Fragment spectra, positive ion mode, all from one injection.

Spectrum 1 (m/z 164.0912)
55.055/0.19 [C4H7+]
56.050/0.05 [C3H6N+]
57.034/0.04 [C3H5O+]
57.070/0.05 [C4H9+]
59.050/0.05 [C3H7O+]
73.065/0.06 [C4H9O+ loss of C2H5NO3]
74.024/0.29 [C2H4NO2+ loss of C4H10O2]
82.065/0.25 [C5H8N+ loss of CH6O4]
83.049/0.23 [C5H7O+ loss of CH7NO3]
84.960/0.14
89.060/0.09 [C4H9O2+ loss of C2H5NO2]
100.076/1.00 [C5H10NO+ loss of CH2O2 + H2O]
101.060/0.76 [C5H9O2+ loss of CH5NO2]
118.086/0.11 [C5H12NO2+ loss of CH2O2]
128.070/0.24 [C6H10NO2+ loss of 2 H2O]
146.081/0.24 [C6H12NO3+ loss of H2O]
146.996/0.05
164.091/0.67 [C6H14NO4+ (precursor)]
Call: Ion C6H14NO4+, likely [M+H]+ of C6H13NO4; structure open. Class: Carboxylic acids and derivatives. tR 84 s.

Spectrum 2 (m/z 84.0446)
56.050/0.25 [C3H6N+ loss of CO]
56.965/0.05
67.055/0.01
72.917/0.01
84.045/1.00 [C4H6NO+ (precursor)]
Call: Ion formula C4H6NO+; adduct and structure open. Possibly formed in the source. tR 87 s.

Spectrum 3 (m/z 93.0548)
56.965/0.44
57.034/1.00 [C3H5O+ loss of 2 H2O]
58.038/0.03
66.005/0.02
75.010/0.13
75.026/0.02
75.045/0.09 [C3H7O2+ loss of H2O]
84.015/0.32
Call: Ion formula C3H9O3+; adduct and structure open. Another ion of the same compound would help confirm this. tR 90 s.

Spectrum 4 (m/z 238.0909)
60.045/0.33 [C2H6NO+]
105.034/0.19 [C7H5O+]
114.055/0.37 [C5H8NO2+]
118.086/0.28 [C5H12NO2+]
119.090/0.13
120.091/0.15
132.065/0.39 [C5H10NO3+]
142.050/0.33 [C6H8NO3+ loss of C2H8O4]
150.075/0.25 [C5H12NO4+ loss of C3H4O3]
160.060/0.19 [C6H10NO4+ loss of C2H6O3]
163.075/0.18
164.984/0.92
177.992/0.46
178.070/0.19 [C6H12NO5+ loss of C2H4O2]
191.022/0.13
195.002/0.15
196.081/1.00 [C6H14NO6+ loss of C2H2O]
220.081/0.17 [C8H14NO6+ loss of H2O]
Call: Ion C8H16NO7+, likely [M+H]+ of C8H15NO7; structure open. tR 96 s.
Ranked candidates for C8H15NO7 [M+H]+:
N-acetyl-glucosaminic acid, CC(=O)NC(C(=O)O)C(O)C(O)C(O)CO: 18%
CC(=O)NC(CO)C(O)C(O)C(O)C(=O)O (in silico): 5%
something else: 77%

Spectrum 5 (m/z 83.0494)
53.039/0.04 [C4H5+ loss of CH2O]
55.055/0.29 [C4H7+ loss of CO]
56.050/0.08
83.049/1.00 [C5H7O+ (precursor)]
Call: Ion formula C5H7O+; adduct and structure open. tR 97 s.

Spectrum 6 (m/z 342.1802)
69.034/0.03
85.029/0.11 [C4H5O2+]
97.029/0.06 [C5H5O2+]
118.086/0.05 [C5H12NO2+]
134.044/0.03
177.041/0.07
186.046/0.06
192.079/0.06
208.099/0.03
221.106/0.33 [C15H13N2+]
222.113/0.11 [C12H16NO3+]
223.122/1.00 [C15H15N2+]
224.126/0.21
249.102/0.12 [C16H13N2O+ loss of C3H11NO2]
322.151/0.07
324.169/0.31 [C19H22N3O2+ loss of H2O]
325.171/0.07
342.177/0.08 [C19H24N3O3+ (precursor)]
Call: Ion C19H24N3O3+, likely [M+H]+ of C19H23N3O3; structure open. tR 98 s.

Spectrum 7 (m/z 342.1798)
97.029/0.29 [C5H5O2+]
107.071/0.11 [C4H11O3+]
114.091/0.13 [C6H12NO+]
149.023/0.63 [C8H5O3+]
163.075/0.32 [C10H11O2+]
173.044/0.12
177.054/0.43 [C10H9O3+]
199.169/0.10
205.086/0.28 [C12H13O3+]
217.106/0.12
221.106/0.47 [C15H13N2+]
223.100/0.11 [C15H13NO+•]
223.122/1.00 [C15H15N2+]
244.950/0.43
247.058/0.11
279.157/0.51 [C14H21N3O3+•]
301.141/0.14 [C16H19N3O3+•]
324.169/0.25 [C19H22N3O2+ loss of H2O]
Call: Tentative composition C19H24N3O3+. tR 156 s.

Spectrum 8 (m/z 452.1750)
135.116/0.05
141.044/0.05
149.023/0.06 [C8H5O3+]
153.056/0.05
175.185/0.05
181.049/1.00 [C9H9O4+]
191.033/0.08 [C10H7O4+]
205.049/0.11 [C11H9O4+]
223.059/0.19 [C11H11O5+]
230.289/0.05
231.010/0.05
245.031/0.06
Call: Ion C18H30NO12+, likely [M+NH4]+ of C18H26O12; structure open. Class: Prenol lipids. tR 410 s.
Ranked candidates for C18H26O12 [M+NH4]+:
COC(=O)CC1C(C(=O)OC)=COC(OC2OC(CO)C(O)C(O)C2O)C1=CCO: 48%
something else: 52%

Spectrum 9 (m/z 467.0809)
127.039/0.03
148.813/0.03
153.018/1.00 [C7H5O4+]
163.075/0.05 [C10H11O2+]
167.070/0.17 [C9H11O3+]
185.211/0.02
195.101/0.09
207.761/0.02
211.097/0.02
213.111/0.17
243.065/0.04 [C14H11O4+]
Call: Ion formula C20H19O13+; adduct and structure open. Class: Benzene and substituted derivatives. tR 432 s.

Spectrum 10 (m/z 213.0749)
69.070/0.09 [C5H9+]
81.071/0.05 [C6H9+]
84.960/0.22
89.060/0.25 [C4H9O2+]
90.025/0.05
93.035/0.05
95.049/0.08 [C6H7O+]
95.086/0.07 [C7H11+]
97.101/0.05 [C7H13+]
107.049/0.05 [C7H7O+]
107.086/0.07 [C8H11+]
109.101/0.08
133.086/0.07
139.002/0.09
141.001/0.07
167.070/1.00 [C9H11O3+ loss of CH2O2]
177.164/0.06
195.122/0.07
Call: Ion formula C10H13O5+; adduct and structure open. tR 449 s.

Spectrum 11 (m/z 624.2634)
109.065/0.08 [C7H9O+]
133.028/0.08 [C8H5O2+]
137.059/0.44 [C8H9O2+]
161.060/0.02
163.038/0.08 [C9H7O3+]
165.054/0.42 [C9H9O3+]
167.070/0.08 [C9H11O3+]
177.054/0.02
197.080/1.00 [C10H13O4+]
198.084/0.05
209.081/0.02
319.116/0.04
331.115/0.11 [C18H19O6+]
Call: Ion C30H42NO13+, likely [M+NH4]+ of C30H38O13; structure open. Class: Dibenzylbutane lignans. tR 459 s.

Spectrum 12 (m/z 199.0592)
55.055/0.07 [C4H7+]
67.055/0.06 [C5H7+]
69.070/1.00 [C5H9+]
74.097/0.23
81.070/0.04 [C6H9+]
83.086/0.08 [C6H11+]
93.070/0.07 [C7H9+]
96.961/0.08
106.992/0.07
107.086/0.07
111.117/0.51
114.971/0.09
128.951/0.12
135.080/0.10
135.945/0.07
140.046/0.12 [C7H8O3+•]
158.961/0.05
181.086/0.06
Call: Ion C9H11O5+, likely [M+H]+ of C9H10O5; structure open. tR 467 s.
Ranked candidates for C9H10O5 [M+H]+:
Syringic acid, COc1cc(C(=O)O)cc(OC)c1O: 13%
3-Hydroxy-4,5-dimethoxybenzoic acid, COc1cc(C(=O)O)cc(O)c1OC: 7%
something else: 80%

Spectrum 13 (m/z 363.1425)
81.070/0.05 [C6H9+]
83.049/0.07 [C5H7O+]
93.070/0.06 [C7H9+]
95.049/0.07 [C6H7O+]
107.049/0.09 [C7H7O+]
121.065/0.32 [C8H9O+]
131.049/0.07 [C9H7O+]
137.060/0.28 [C8H9O2+]
148.816/0.06
149.060/0.11 [C9H9O2+]
151.039/0.39 [C8H7O3+]
165.054/0.10 [C9H9O3+]
167.070/1.00 [C9H11O3+]
168.073/0.06
211.075/0.08 [C14H11O2+]
273.185/0.08
313.107/0.09 [C18H17O5+ loss of CH6O2]
330.847/0.06
Call: Ion formula C19H23O7+; adduct and structure open. tR 479 s.

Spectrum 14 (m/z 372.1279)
69.070/0.03
71.050/0.05 [C4H7O+]
113.060/0.23 [C6H9O2+]
131.070/0.12 [C6H11O3+]
137.023/0.03
167.070/0.03
179.033/0.03
189.018/0.09
207.028/1.00 [C10H7O5+]
208.032/0.07
225.040/0.03
Call: Ion formula C16H22NO9+; adduct and structure open. tR 484 s.

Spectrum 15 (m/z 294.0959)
115.039/0.17 [C5H7O3+]
129.018/0.14 [C5H5O4+]
133.049/0.07 [C5H9O4+]
147.044/0.04
157.049/1.00 [C7H9O4+]
158.053/0.04
161.059/0.14 [C10H9O2+]
163.039/0.05 [C9H7O3+]
189.054/0.16 [C11H9O3+]
191.034/0.04 [C10H7O4+]
193.049/0.13 [C10H9O4+]
205.049/0.05 [C11H9O4+ loss of C3H7NO2]
206.081/0.06 [C11H12NO3+ loss of C3H4O3]
216.065/0.04 [C12H10NO3+ loss of C2H6O3]
217.049/0.19 [C12H9O4+ loss of C2H7NO2]
230.080/0.12 [C13H12NO3+ loss of CH2O2 + H2O]
259.155/0.04
276.087/0.04 [C14H14NO5+ loss of H2O]
Call: Tentative composition C14H16NO6+. tR 484 s.

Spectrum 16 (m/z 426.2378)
72.918/0.02
79.982/0.03
79.987/0.02
91.054/0.04 [C7H7+]
110.989/0.03
114.092/0.03
126.076/0.02
152.819/0.03
167.070/0.05 [C9H11O3+]
182.991/0.03
223.208/0.03
268.108/0.13 [C15H14N3O2+]
283.144/0.11 [C17H19N2O2+]
322.153/0.17 [C19H20N3O2+]
336.169/1.00 [C20H22N3O2+ loss of C4H10O2]
337.173/0.15
340.164/0.17 [C19H22N3O3+ loss of C5H10O]
Call: Ion C24H32N3O4+, likely [M+H]+ of C24H31N3O4; structure open. Class: Carboxylic acids and derivatives. tR 489 s.
Ranked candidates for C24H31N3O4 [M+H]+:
Dihydroxyisoechinulin a, C=CC(C)(C)c1[nH]c2ccc(CC(O)C(C)(C)O)cc2c1C=C1NC(=O)C(C)NC1=O: 26%
Rubrumazine B, C=CC(C)(C)c1[nH]c2c(CC(O)C(C)(C)O)cccc2c1C=C1NC(=O)C(C)NC1=O: 16%
something else: 58%

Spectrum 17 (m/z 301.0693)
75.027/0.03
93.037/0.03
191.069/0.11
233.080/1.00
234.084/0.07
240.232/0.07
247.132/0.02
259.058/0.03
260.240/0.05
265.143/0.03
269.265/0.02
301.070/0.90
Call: Ion formula C16H13O6+; adduct and structure open. tR 491 s.

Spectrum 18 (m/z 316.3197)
57.070/0.01
70.065/0.03
71.086/0.02 [C5H11+]
85.102/0.01
88.076/0.09
106.086/0.27
107.049/0.16
133.065/0.02
141.971/0.01
147.080/0.01
159.982/0.01
161.095/0.01
187.111/0.03
206.941/0.01
266.021/0.01
284.098/0.01
298.310/0.01
316.320/1.00 [C19H42NO2+ (precursor)]
Call: Ion formula C19H42NO2+; adduct and structure open. Class: Fatty Acyls. tR 492 s.

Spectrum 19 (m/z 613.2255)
137.060/0.08 [C8H9O2+]
151.039/0.32 [C8H7O3+]
161.059/0.06 [C10H9O2+]
163.075/0.06 [C10H11O2+]
167.070/0.49 [C9H11O3+]
173.060/0.05 [C11H9O2+]
181.049/0.67 [C9H9O4+]
191.070/1.00 [C11H11O3+]
217.085/0.06 [C13H13O3+]
219.102/0.07 [C13H15O3+]
233.080/0.07 [C13H13O4+]
267.100/0.07 [C17H15O3+]
291.680/0.05
323.090/0.05 [C19H15O5+]
325.109/0.05
350.004/0.04
359.150/0.04 [C20H23O6+]
543.378/0.05
Call: Ion C32H37O12+, likely [M+H]+ of C32H36O12; structure open. Class: Furanoid lignans. tR 501 s.

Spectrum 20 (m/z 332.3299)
58.066/0.10 [C3H8N+]
91.054/0.23 [C7H7+]
95.086/0.04 [C7H11+]
98.984/0.08
107.049/0.19
114.091/0.03
119.085/0.46 [C9H11+]
133.065/0.11
149.060/0.08
151.039/0.03
212.237/0.12 [C14H30N+]
240.268/0.26 [C16H34N+ loss of C7H8]
269.189/0.10
297.184/0.24
298.186/0.04
308.901/0.04
315.194/0.07
332.330/1.00 [C23H42N+ (precursor)]
Call: Ion formula C23H42N+; adduct and structure open. tR 509 s.

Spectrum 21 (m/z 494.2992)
208.112/0.07 [C15H14N+]
280.168/1.00 [C19H22NO+]
281.173/0.08
295.191/0.52 [C17H27O4+]
298.178/0.12
336.170/0.41 [C20H22N3O2+]
337.174/0.07
343.890/0.08
348.230/0.29 [C24H30NO+]
354.179/0.27 [C20H24N3O3+]
366.243/0.10 [C24H32NO2+]
404.233/0.16 [C25H30N3O2+ loss of C4H10O2]
415.507/0.09
420.828/0.08
422.242/0.79 [C25H32N3O3+ loss of C4H8O]
423.246/0.08
455.763/0.09
477.078/0.08
Call: Ion C29H40N3O4+, likely [M+H]+ of C29H39N3O4; structure open. tR 524 s.

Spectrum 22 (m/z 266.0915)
81.070/0.01
98.984/0.06
99.137/0.01
113.935/0.01
126.984/0.01
128.163/0.01
153.972/0.01
163.201/0.01
169.076/0.18 [C11H9N2+ loss of C4H3NO2]
177.090/0.01
185.070/0.05 [C11H9N2O+ loss of C4H3NO]
197.070/0.01 [C12H9N2O+ loss of C3H3NO]
207.033/0.01
213.065/0.02 [C12H9N2O2+ loss of C3H3N]
238.097/0.20 [C14H12N3O+ loss of CO]
239.101/0.01
251.068/0.02
266.092/1.00 [C15H12N3O2+ (precursor)]
Call: Ion formula C15H12N3O2+; adduct and structure open. Possibly formed in the source. tR 527 s.

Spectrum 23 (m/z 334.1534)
71.086/0.05 [C5H11+]
96.009/0.03
105.886/0.04
107.086/0.04
119.086/0.04
132.886/0.03
173.132/0.04
222.115/0.05
237.138/1.00 [C16H17N2+ loss of C4H3NO2]
237.160/0.04
238.142/0.15
304.108/0.07 [C18H14N3O2+ loss of C2H6]
316.162/0.04
319.130/0.14 [C19H17N3O2+•]
334.152/0.25 [C20H20N3O2+ (precursor)]
Call: Ion formula C20H20N3O2+; adduct and structure open. Possibly formed in the source. tR 530 s.

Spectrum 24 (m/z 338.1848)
69.070/0.19 [C5H9+]
70.073/0.03
81.071/0.06 [C6H9+]
83.086/0.06 [C6H11+]
97.102/0.05
113.934/0.04
114.092/0.07 [C6H12NO+]
171.092/0.17 [C11H11N2+]
196.112/0.44 [C14H14N+]
210.128/0.17 [C15H16N+]
211.135/1.00 [C15H17N+•]
212.140/0.05
254.092/0.07 [C14H12N3O2+ loss of C6H12]
266.093/0.09 [C15H12N3O2+ loss of C5H12]
268.108/0.05 [C15H14N3O2+ loss of C5H10]
270.122/0.37 [C15H16N3O2+ loss of C5H8]
338.186/0.66 [C20H24N3O2+ (precursor)]
Call: Tentative composition C20H24N3O2+. tR 536 s.

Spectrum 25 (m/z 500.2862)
63.938/0.06
148.813/0.06
337.271/0.26
457.233/0.24 [C26H32N3NaO3+•]
500.286/1.00 [C29H39N3NaO3+ (precursor)]
Call: Ion C29H39N3NaO3+, likely [M+Na]+ of C29H39N3O3; structure open. Another ion of the same compound would help confirm this. tR 547 s.

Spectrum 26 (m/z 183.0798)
69.034/0.03
95.049/0.03
98.984/0.09
105.034/1.00 [C7H5O+ benzoyl]
106.037/0.04
113.964/0.18
127.015/0.03
141.958/0.05
183.080/0.27 [C13H11O+ (precursor)]
Call: Best structure, with high confidence: Benzophenone, O=C(c1ccccc1)c1ccccc1 (C13H10O, [M+H]+). Class: Benzene and substituted derivatives. tR 559 s.
Ranked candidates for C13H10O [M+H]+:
Benzophenone, O=C(c1ccccc1)c1ccccc1: 94%
something else: 6%

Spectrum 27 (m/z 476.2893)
69.070/0.07 [C5H9+]
268.107/0.12 [C15H14N3O2+]
280.108/0.07 [C16H14N3O2+]
321.144/0.05
322.154/0.24 [C19H20N3O2+]
334.153/0.27 [C20H20N3O2+]
335.160/0.17
336.169/1.00 [C20H22N3O2+]
337.172/0.20
340.165/0.21 [C19H22N3O3+]
348.169/0.23 [C21H22N3O2+]
352.166/0.27 [C20H22N3O3+]
390.216/0.16 [C24H28N3O2+ loss of C5H10O]
402.217/0.06 [C25H28N3O2+ loss of C4H10O]
404.232/0.54 [C25H30N3O2+ loss of C4H8O]
405.237/0.06
407.217/0.06
420.226/0.45 [C25H30N3O3+ loss of C4H8]
Call: Ion C29H38N3O3+, likely [M+H]+ of C29H37N3O3; structure open. tR 577 s.

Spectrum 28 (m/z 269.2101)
57.070/1.00 [C4H9+]
62.949/0.05
67.055/0.07 [C5H7+]
69.070/0.06 [C5H9+]
81.070/0.08 [C6H9+]
85.065/0.37 [C5H9O+]
95.086/0.13 [C7H11+]
107.085/0.09 [C8H11+]
109.101/0.49 [C8H13+]
110.073/0.06
121.101/0.14 [C9H13+]
135.117/0.37 [C10H15+]
143.074/0.07
190.892/0.06
191.179/0.28 [C14H23+ loss of C2H6O3]
209.189/0.54 [C14H25O+ loss of C2H4O2]
218.107/0.07
251.202/0.06
Call: Ion formula C16H29O3+; adduct and structure open. tR 594 s.

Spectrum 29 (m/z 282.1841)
57.071/0.05 [C4H9+]
69.070/0.52 [C5H9+]
134.031/0.05
149.023/0.08
150.026/0.09
151.028/0.22
156.081/0.23 [C11H10N+]
196.111/1.00 [C14H14N+ loss of C5H10O]
214.122/0.92 [C14H16NO+ loss of C5H8]
264.175/0.06 [C19H22N+ loss of H2O]
278.046/0.05
282.185/0.32 [C19H24NO+ (precursor)]
Call: Ion C19H24NO+, likely [M+H]+ of C19H23NO; structure open. tR 595 s.
Ranked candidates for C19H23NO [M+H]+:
C=CC(C)(C)c1[nH]c2cc(CC=C(C)C)ccc2c1C=O: 24%
C=CC(C)(C)c1[nH]c2ccc(CC=C(C)C)cc2c1C=O: 22%
CC(C)=CCC(C)(C=C(C)C=O)c1ccc(C)c(C#N)c1: 4%
something else: 50%

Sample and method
Listed for the study as a whole: Bacteria, Fungi
Acquired on: Q Exactive Plus
Study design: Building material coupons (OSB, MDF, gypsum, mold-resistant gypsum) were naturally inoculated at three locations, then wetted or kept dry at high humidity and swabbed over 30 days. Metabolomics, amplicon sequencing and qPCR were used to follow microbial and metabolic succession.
Material: building material coupon swab
Setting: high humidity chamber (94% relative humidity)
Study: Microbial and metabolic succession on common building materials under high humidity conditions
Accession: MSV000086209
